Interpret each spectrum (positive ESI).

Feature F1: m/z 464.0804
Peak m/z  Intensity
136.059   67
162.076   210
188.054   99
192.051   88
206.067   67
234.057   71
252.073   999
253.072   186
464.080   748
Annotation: Putatively 2-[[9-[(2S,3S,4R,5R)-3,4-dihydroxy-5-(phosphonooxymethyl)oxolan-2-yl]purin-6-yl]amino]butanedioic acid (C14H18N5O11P, [M+H]+): O=C(O)CC(Nc1ncnc2c1ncn2C1OC(COP(=O)(O)O)C(O)C1O)C(=O)O. (Nucleosides, nucleotides, and analogues / Purine nucleotides). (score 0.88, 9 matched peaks). Elutes at 1.5 min.

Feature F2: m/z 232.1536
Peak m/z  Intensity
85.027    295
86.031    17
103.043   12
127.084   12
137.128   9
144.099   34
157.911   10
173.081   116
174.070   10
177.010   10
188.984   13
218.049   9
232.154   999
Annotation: Ion formula C11H22NO4+; adduct and structure open. Class: Fatty Acyls. Elutes at 1.6 min.

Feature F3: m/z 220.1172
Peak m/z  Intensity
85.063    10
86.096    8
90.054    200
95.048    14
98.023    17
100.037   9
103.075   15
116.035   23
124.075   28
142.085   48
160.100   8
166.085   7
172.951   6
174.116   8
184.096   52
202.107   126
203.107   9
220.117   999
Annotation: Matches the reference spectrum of pantothenic acid. Formula C9H17NO5, ion [M+H]+, structure CC(C)(CO)C(O)C(=O)NCCC(=O)O. Regioisomers cannot be ruled out by MS2. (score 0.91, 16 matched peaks). Elutes at 1.7 min.

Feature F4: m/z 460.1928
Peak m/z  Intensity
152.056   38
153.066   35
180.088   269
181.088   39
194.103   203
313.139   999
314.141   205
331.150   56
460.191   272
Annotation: Best structure, with high confidence: 5-methyltetrahydrofolic acid, CN1c2c(nc(N)[nH]c2=O)NCC1CNc1ccc(C(=O)NC(CCC(=O)O)C(=O)O)cc1 (C20H25N7O6, [M+H]+). Class: Pteridines and derivatives. Elutes at 1.7 min.
Ranked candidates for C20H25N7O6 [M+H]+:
5-methyltetrahydrofolic acid, CN1c2c(nc(N)[nH]c2=O)NCC1CNc1ccc(C(=O)NC(CCC(=O)O)C(=O)O)cc1, p=0.93
other, p=0.07

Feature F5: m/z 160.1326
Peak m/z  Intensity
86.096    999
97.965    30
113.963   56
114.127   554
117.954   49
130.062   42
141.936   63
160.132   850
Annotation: Ion formula C8H18NO2+; adduct and structure open. Class: Carboxylic acids and derivatives. Elutes at 2.0 min.

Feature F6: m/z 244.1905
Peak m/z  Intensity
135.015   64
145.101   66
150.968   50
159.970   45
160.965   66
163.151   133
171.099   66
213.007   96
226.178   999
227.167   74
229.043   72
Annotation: Ion formula C13H26NO3+; adduct and structure open. Elutes at 2.7 min.

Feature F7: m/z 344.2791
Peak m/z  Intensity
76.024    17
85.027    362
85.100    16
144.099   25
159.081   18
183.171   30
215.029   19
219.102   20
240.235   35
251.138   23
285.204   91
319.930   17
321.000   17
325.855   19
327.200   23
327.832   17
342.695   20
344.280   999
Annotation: Ion formula C19H38NO4+; adduct and structure open. Class: Fatty Acyls. Elutes at 3.3 min.

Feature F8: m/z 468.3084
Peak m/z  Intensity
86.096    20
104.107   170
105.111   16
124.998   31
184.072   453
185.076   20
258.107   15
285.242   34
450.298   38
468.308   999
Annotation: Fragments are those of a lysophosphatidylcholine. Mass fits LPC 14:0, C22H46NO7P, as [M+H]+. Elutes at 3.6 min.

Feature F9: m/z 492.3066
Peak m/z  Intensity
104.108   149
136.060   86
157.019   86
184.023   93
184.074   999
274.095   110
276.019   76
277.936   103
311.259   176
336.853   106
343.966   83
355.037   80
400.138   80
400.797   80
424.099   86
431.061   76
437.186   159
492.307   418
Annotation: [M+H]+ of LPC 16:2, C24H46NO7P (rule-based lipid annotation). Elutes at 3.7 min.

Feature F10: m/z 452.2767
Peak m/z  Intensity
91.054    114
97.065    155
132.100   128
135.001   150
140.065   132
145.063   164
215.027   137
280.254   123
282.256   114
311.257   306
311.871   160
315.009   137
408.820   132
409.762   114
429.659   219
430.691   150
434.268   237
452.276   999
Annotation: lysophosphatidylethanolamine; LPE 16:1; C21H42NO7P; [M+H]+. Elutes at 3.8 min.

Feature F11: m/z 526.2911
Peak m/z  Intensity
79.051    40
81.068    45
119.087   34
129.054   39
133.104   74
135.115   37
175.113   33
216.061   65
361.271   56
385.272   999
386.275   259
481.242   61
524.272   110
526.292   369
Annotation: Lipid: LPE 22:6 (C27H44NO7P, [M+H]+). The chain is known only by its carbons and double bonds. Elutes at 3.9 min.

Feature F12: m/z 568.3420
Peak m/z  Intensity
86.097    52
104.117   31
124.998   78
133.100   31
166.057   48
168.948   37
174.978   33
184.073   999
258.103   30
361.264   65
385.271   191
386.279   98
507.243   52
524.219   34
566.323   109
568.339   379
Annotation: Ion formula C30H51NO7P+; adduct and structure open. Class: Glycerophospholipids. Elutes at 4.0 min.

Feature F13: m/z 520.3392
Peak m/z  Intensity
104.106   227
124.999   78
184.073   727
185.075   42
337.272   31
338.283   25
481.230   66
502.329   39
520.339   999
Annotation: lysophosphatidylcholine; LPC 18:2; C26H50NO7P; [M+H]+. Elutes at 4.1 min.

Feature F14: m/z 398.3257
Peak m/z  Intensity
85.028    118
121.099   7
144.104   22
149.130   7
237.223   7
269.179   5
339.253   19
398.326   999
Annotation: Ion C23H44NO4+, likely [M]+ of C23H44NO4; structure open. Elutes at 4.1 min.

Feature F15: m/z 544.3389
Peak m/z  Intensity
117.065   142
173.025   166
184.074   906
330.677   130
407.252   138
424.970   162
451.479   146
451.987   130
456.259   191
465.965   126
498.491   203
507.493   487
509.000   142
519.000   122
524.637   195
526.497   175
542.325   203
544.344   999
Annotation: [M+H]+ of LPC 20:4, C28H50NO7P (rule-based lipid annotation). Double-bond position and branching are not determined. Elutes at 4.2 min.

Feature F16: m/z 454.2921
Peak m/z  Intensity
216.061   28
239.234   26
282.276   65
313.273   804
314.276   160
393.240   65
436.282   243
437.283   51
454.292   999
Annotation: Level 3: LPE 16:0 | C21H44NO7P | [M+H]+. The spectrum gives chain length, not branching or attachment site. Elutes at 4.3 min.

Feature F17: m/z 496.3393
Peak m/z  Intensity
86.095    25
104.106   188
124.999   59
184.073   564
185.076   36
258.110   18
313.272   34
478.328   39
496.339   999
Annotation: Level 3: LPC 16:0 | C24H50NO7P | [M+H]+. Elutes at 4.3 min.

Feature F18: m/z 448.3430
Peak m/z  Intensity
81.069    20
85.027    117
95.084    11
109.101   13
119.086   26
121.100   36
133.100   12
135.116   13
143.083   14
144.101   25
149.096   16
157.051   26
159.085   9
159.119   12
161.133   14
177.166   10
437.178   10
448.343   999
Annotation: Ion formula C27H46NO4+; adduct and structure open. Class: Fatty Acyls. Elutes at 4.4 min.

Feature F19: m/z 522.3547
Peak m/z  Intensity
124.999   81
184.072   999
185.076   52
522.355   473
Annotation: Ion formula C26H53NO7P+; adduct and structure open. Class: Glycerophospholipids. Elutes at 4.5 min.

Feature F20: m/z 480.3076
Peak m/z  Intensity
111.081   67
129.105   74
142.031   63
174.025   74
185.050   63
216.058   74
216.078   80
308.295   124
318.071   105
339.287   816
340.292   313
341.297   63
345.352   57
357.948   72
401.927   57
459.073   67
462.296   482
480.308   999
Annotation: Fragments are those of a lysophosphatidylethanolamine. Mass fits LPE 18:1, C23H46NO7P, as [M+H]+. Elutes at 4.5 min.

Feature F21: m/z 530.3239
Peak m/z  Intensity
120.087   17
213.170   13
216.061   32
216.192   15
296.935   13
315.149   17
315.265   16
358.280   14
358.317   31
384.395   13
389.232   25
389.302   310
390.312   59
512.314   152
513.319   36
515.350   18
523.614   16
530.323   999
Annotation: Fragments are those of a lysophosphatidylethanolamine. Mass fits LPE 22:4, C27H48NO7P, as [M+H]+. Elutes at 4.7 min.

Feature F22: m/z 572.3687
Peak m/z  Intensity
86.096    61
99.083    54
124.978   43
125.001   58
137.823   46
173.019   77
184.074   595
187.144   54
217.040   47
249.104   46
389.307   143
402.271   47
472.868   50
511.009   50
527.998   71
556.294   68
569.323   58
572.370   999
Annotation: Lipid: LPC 22:4 (C30H54NO7P, [M+H]+). Elutes at 4.7 min.

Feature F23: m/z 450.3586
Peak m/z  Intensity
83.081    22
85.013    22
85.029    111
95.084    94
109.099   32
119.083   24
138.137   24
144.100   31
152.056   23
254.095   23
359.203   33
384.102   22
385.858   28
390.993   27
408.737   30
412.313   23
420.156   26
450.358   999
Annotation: CAR 20:3, C27H47NO4, [M+H]+; acylcarnitine by its class-specific fragments. Elutes at 4.8 min.

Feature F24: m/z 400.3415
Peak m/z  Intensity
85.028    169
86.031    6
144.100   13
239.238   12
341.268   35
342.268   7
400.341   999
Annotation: [M+H]+ of CAR 16:0, C23H45NO4 (rule-based lipid annotation). Elutes at 4.8 min.

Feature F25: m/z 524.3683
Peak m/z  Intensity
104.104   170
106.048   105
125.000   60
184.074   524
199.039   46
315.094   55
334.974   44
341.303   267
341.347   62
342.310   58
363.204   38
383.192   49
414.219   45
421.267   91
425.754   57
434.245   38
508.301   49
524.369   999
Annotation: Ion formula C26H55NO7P+; adduct and structure open. Class: Glycerophospholipids. Elutes at 5.4 min.

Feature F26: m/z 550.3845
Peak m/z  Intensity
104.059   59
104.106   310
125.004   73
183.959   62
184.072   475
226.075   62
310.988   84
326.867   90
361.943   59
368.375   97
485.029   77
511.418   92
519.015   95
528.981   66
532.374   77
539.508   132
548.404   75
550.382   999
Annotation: Lipid: LPC 20:1 (C28H56NO7P, [M+H]+). Elutes at 5.6 min.

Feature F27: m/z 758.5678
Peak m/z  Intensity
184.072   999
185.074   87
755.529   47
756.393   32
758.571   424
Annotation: PC 34:2, C42H80NO8P, [M+H]+; phosphatidylcholine by its class-specific fragments. Elutes at 6.4 min.

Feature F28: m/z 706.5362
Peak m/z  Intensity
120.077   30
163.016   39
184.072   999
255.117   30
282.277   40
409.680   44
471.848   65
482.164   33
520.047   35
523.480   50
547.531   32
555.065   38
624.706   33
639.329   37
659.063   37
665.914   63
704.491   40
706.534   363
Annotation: PC 30:0, C38H76NO8P, [M+H]+; phosphatidylcholine by its class-specific fragments. Elutes at 6.6 min.

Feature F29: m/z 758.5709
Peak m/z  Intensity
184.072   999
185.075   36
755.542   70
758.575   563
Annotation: PC 34:2, C42H80NO8P, [M+H]+; phosphatidylcholine by its class-specific fragments. Elutes at 6.9 min.

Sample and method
Sample origin: Mus musculus
Acquired on: Bruker impact HD (Q-TOF)
Study design: Untargeted metabolomics of maternal and fetal samples from mice at embryonic day 15.5 in a maternal immune stimulation (MIA) pregnancy model.
Sample metadata: time: embryonic day 15.5
Project: Maternal and fetal metabolites during MIA (mosue) E15.5
MassIVE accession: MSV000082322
